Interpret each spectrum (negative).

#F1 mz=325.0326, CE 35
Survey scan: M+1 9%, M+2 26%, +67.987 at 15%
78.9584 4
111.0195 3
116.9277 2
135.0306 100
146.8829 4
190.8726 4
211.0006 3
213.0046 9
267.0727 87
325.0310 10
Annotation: Composition C10H11ClN4NaO5-; not identified further. Another ion of the same compound would help confirm this. Retention time: 246 s.
Peak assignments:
325.0310: precursor
267.0727: C10H11N4O5- loss of ClNa
213.0046: C6H7ClN2NaO3-
135.0306: C5H3N4O-
78.9584: CClO2-

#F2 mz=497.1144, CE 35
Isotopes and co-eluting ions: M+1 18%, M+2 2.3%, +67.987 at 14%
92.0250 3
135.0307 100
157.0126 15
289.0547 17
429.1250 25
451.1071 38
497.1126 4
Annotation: Composition C17H22N4NaO12-; not identified further. Class: Purine nucleosides. Another ion of the same compound would help confirm this. Retention time: 253 s.
Peak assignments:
497.1126: precursor
451.1071: C16H20N4NaO10- loss of CH2O2
429.1250: C16H21N4O10- loss of CHNaO2
135.0307: C5H3N4O-

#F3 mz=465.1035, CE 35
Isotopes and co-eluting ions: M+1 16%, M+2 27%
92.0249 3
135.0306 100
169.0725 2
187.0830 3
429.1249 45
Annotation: C16H22ClN4O10-; most likely C16H22N4O10 as [M+Cl]-. No structure assigned. Class: Purine nucleosides. Another ion of the same compound would help confirm this. Retention time: 253 s.
Peak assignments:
429.1249: C16H21N4O10- loss of HCl
135.0306: C5H3N4O-

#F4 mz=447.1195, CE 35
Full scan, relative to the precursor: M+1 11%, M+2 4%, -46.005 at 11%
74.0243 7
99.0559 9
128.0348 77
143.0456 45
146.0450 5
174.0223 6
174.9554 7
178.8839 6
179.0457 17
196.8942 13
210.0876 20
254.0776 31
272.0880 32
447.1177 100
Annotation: Composition C16H23N4O9S-; not identified further. Class: Carboxylic acids and derivatives. Retention time: 258 s.
Peak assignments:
447.1177: precursor
272.0880: C10H14N3O6-
254.0776: C10H12N3O5-
210.0876: C9H12N3O3-
179.0457: C8H7N2O3-
174.9554: CH3O8S-
174.0223: C6H8NO3S-
146.0450: C5H8NO4-
143.0456: C5H7N2O3-
128.0348: C5H6NO3-
99.0559: C4H7N2O-
74.0243: C2H4NO2-

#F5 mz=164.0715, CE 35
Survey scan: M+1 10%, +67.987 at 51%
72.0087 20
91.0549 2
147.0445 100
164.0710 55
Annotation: Composition C9H10NO2-; not identified further. Class: Carboxylic acids and derivatives. Retention time: 264 s.
Peak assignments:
164.0710: precursor
147.0445: C9H7O2- loss of NH3
72.0087: C2H2NO2- loss of C7H8

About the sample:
Source: Homo sapiens
Mass spectrometer: Thermo Fusion Tribrid Orbitrap
Material: colon biopsy
Clinical group: non-IBD control
Treatment: none (non-IBD control)
Run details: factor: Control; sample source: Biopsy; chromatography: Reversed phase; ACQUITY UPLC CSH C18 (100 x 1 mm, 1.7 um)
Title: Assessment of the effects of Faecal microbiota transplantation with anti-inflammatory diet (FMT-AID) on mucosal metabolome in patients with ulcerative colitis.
